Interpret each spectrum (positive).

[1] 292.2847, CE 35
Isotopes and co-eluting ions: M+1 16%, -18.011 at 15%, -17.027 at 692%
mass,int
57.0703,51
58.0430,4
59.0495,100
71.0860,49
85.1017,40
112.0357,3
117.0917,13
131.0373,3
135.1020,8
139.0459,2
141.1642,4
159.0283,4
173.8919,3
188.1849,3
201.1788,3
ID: Likely formula C16H34O3 ([M+NH4]+, ion C16H38NO3+). Estimated probability 0.95. Retention time: 226 s.
Annotated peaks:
m/z 135.1020 C6H15O3+
m/z 117.0917 C6H13O2+
m/z 85.1017 C6H13+
m/z 71.0860 C5H11+
m/z 59.0495 C3H7O+
m/z 57.0703 C4H9+

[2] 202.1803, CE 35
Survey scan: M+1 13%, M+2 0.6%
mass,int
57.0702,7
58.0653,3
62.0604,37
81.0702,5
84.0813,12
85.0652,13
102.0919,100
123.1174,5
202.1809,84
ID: 4-Hydroxy-1-(2-hydroxyethyl)-2,2,6,6-tetramethylpiperidine, C11H23NO2, [M+H]+, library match (level 2). SMILES CC1(C)CC(O)CC(C)(C)N1CCO No standard was run, so an isomer is possible. Retention time: 226 s.
Annotated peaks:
m/z 202.1809 precursor
m/z 123.1174 C9H15+ loss of C2H9NO2
m/z 102.0919 C5H12NO+
m/z 85.0652 C5H9O+
m/z 84.0813 C5H10N+ tetrahydropyridinium (piperidine type)
m/z 81.0702 C6H9+
m/z 62.0604 C2H8NO+
m/z 58.0653 C3H8N+
m/z 57.0702 C4H9+

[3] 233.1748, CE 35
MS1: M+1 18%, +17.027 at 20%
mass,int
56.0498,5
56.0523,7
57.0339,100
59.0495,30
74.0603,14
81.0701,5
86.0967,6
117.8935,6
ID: The ion is C12H25O4+. Estimated probability 0.98. Retention time: 228 s.
Annotated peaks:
m/z 81.0701 C6H9+
m/z 59.0495 C3H7O+
m/z 57.0339 C3H5O+
Chance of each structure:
C=CCOCC(C)OCC(C)OCC(C)O as [M+H]+: 5%
Tetrapropylene glycol, CC(O)COC(C)COC(C)COC(C)CO as [M+H-H2O]+: 5%
other: 90%

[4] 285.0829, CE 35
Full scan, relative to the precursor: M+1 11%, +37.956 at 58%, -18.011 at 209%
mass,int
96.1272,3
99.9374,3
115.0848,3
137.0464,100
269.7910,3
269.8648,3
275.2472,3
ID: The ion is C10H13N4O6+. Estimated probability 0.93. Retention time: 225 s.
Annotated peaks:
m/z 137.0464 C5H5N4O+

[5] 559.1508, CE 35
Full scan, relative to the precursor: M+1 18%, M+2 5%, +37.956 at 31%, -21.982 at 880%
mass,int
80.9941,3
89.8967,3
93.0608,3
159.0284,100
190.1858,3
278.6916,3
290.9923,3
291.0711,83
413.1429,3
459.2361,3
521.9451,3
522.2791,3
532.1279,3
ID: The ion is C20H24N8NaO10+. Another ion of the same compound would help confirm this. Estimated probability 0.96. Retention time: 223 s.
Annotated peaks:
m/z 291.0711 C10H12N4NaO5+
m/z 159.0284 C5H4N4NaO+

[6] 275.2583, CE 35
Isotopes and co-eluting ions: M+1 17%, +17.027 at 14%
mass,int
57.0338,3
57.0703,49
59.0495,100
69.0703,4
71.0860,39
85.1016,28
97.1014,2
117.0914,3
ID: Likely formula C16H34O3 ([M+H]+, ion C16H35O3+). Estimated probability 0.99. Retention time: 227 s.
Annotated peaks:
m/z 85.1016 C6H13+
m/z 71.0860 C5H11+
m/z 59.0495 C3H7O+
m/z 57.0703 C4H9+
Chance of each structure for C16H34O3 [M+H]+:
1-(1-decoxypropan-2-yloxy)propan-2-ol, CCCCCCCCCCOCC(C)OCC(C)O: 11%
CC(C)CCCC(C)CCOCC(C)OCC(C)O (in silico): 8%
other: 81%

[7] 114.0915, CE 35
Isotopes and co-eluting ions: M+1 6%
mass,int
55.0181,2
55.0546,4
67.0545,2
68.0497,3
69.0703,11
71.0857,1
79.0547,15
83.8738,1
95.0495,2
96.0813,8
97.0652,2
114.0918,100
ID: The ion is C6H12NO+. Estimated probability 1.00. Retention time: 224 s.
Annotated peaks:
m/z 114.0918 precursor
m/z 97.0652 C6H9O+ loss of NH3
m/z 96.0813 C6H10N+ loss of H2O
m/z 79.0547 C6H7+ loss of H2O + NH3
m/z 71.0857 C5H11+ loss of HNCO
m/z 69.0703 C5H9+ loss of CH3NO
m/z 68.0497 C4H6N+ loss of C2H6O
m/z 67.0545 C5H7+ loss of CH5NO
m/z 55.0546 C4H7+ loss of C2H5NO
m/z 55.0181 C3H3O+ loss of C3H9N

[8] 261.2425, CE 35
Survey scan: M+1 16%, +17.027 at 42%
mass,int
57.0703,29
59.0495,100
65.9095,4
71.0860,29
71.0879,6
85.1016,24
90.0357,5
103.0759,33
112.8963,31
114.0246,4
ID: Likely formula C15H32O3 ([M+H]+, ion C15H33O3+). Estimated probability 0.97. Retention time: 228 s.
Annotated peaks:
m/z 103.0759 C5H11O2+
m/z 85.1016 C6H13+
m/z 71.0860 C5H11+
m/z 59.0495 C3H7O+
m/z 57.0703 C4H9+
Chance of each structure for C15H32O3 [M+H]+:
1-[2-(2-methoxyethoxy)ethoxy]decane, CCCCCCCCCCOCCOCCOC: 45%
other: 55%

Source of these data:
Organism or sample type: Vibrio cholerae
MS platform: Thermo Fusion Orbitrap
Study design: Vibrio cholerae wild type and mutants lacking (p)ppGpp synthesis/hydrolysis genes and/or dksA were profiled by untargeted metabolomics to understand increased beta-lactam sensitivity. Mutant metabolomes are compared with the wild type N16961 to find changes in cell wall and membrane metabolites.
Method: hilic pos
Material: bacterial cells
Strain: N16961 background
Sample: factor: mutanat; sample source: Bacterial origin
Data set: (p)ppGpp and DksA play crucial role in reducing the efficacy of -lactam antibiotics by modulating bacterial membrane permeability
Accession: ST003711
